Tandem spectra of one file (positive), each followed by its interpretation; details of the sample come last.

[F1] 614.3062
(431.2402 100.0)
(86.0965 45.8) = C5H12N+
(184.0734 34.0)
(555.2328 26.9) = C25H41NaO10P+ (loss of C3H9N)
(104.1069 19.7) = C5H14NO+
(432.2436 14.1)
(146.9817 13.9) = C2H5NaO4P+
(614.3054 10.4) = precursor
(375.2134 7.8)
Assignment: Ion C28H50NNaO10P+, likely [M+Na]+ of C28H50NO10P; structure open. Likely class: Fatty Acyls. (p = 0.94). It comes off at 154 s.
Ranked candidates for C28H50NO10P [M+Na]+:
- 2-(prostaglandin H2)-glycero-3-phosphocholine, CCCCCC(O)C=CC1C2CC(OO2)C1CC=CCCCC(=O)OC(CO)COP(=O)([O-])OCC[N+](C)(C)C (0.36)
- 2-(prostaglandin E2)-glycero-3-phosphocholine, CCCCCC(O)C=CC1C(O)CC(=O)C1CC=CCCCC(=O)OC(CO)COP(=O)([O-])OCC[N+](C)(C)C (0.22)
- something else (0.42)

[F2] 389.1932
(389.1943 100.0) = precursor
(89.0597 18.1) = C4H9O2+
(133.0859 11.1) = C6H13O3+
(195.0630 4.8) = C8H12NaO4+
(371.1841 4.0) = C20H28NaO5+ (loss of H2O)
(184.0734 3.4) = C9H12O4+•
(371.2290 3.3)
(81.0699 3.3) = C6H9+
(137.0591 2.8) = C8H9O2+
(109.0647 2.8) = C7H9O+
(93.0698 2.5) = C7H9+
(177.1122 2.1) = C8H17O4+
(263.0884 1.9) = C12H16NaO5+
(91.0539 1.4) = C7H7+
(105.0699 1.3) = C8H9+
(129.0695 1.2) = C10H9+
(104.1069 1.1)
(81.0335 1.1) = C5H5O+
(67.0546 1.1) = C5H7+
(207.1005 1.1) = C12H15O3+
(117.0699 1.1) = C9H9+
(235.0947 1.0) = C11H16NaO4+
Assignment: Ion C20H30NaO6+, likely [M+Na]+ of C20H30O6; structure open. (p = 0.93). It comes off at 164 s.

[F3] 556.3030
(184.0733 100.0) = C5H15NO4P+
(104.1070 15.8) = C5H14NO+
(86.0965 13.5) = C5H12N+
(124.9998 4.9) = C2H6O4P+
Assignment: Composition C28H47NO8P+; not identified further. (p = 0.96). It comes off at 173 s.

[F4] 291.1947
(273.1844 100.0) = C18H25O2+ (loss of H2O)
(147.1169 68.2) = C11H15+
(167.1067 68.1)
(291.1936 66.7) = precursor
(121.1010 47.1) = C9H13+
(105.0698 46.2) = C8H9+
(91.0544 45.1) = C7H7+
(119.0853 44.2) = C9H11+
(131.0856 43.5) = C10H11+
(93.0699 39.9) = C7H9+
(145.1010 38.8) = C11H13+
(159.1168 37.9) = C12H15+
(133.1014 36.7) = C10H13+
(79.0547 34.7) = C6H7+
(107.0860 32.5) = C8H11+
(95.0857 29.7) = C7H11+
(81.0703 29.4) = C6H9+
(67.0548 28.6) = C5H7+
(117.0703 27.0) = C9H9+
(149.0964 27.0) = C10H13O+
(171.1177 25.9) = C13H15+
(255.1749 24.7)
Assignment: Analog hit: FA 18:4;O | [M+H-H2O]+ | delta +15.9949 | +O. Ion formula C18H27O3+. Treat the relationship as a lead only. It comes off at 174 s.

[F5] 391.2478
(149.0233 100.0) = C8H5O3+
(81.0700 17.8) = C6H9+
(71.0858 17.5) = C5H11+
(67.0546 16.5) = C5H7+
(93.0699 16.2) = C7H9+
(131.0856 15.5) = C10H11+
(119.0855 15.4) = C9H11+
(79.0544 14.5) = C6H7+
(105.0699 14.0) = C8H9+
(91.0541 13.6) = C7H7+
(117.0698 13.6) = C9H9+
(95.0855 13.2) = C7H11+
(57.0703 12.6) = C4H9+
(107.0855 12.0) = C8H11+
(133.1011 11.5) = C10H13+
(129.0549 10.7) = C6H9O3+
(145.1016 10.3) = C11H13+
(391.2487 9.0) = precursor
(129.0696 8.9) = C10H9+
(167.0336 8.8) = C8H7O4+
(69.0701 8.7) = C5H9+
(157.1008 8.7) = C12H13+
Assignment: Tentative composition C23H35O5+. This ion alone may not settle the call. (p = 0.88). It comes off at 175 s.

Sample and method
Source given for the study: environmental samples
Acquired on: Q Exactive
Preparation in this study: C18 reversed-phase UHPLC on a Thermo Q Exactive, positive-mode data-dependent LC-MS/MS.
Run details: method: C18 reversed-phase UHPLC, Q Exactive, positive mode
Title: EMP 500 Metabolomics
Keywords: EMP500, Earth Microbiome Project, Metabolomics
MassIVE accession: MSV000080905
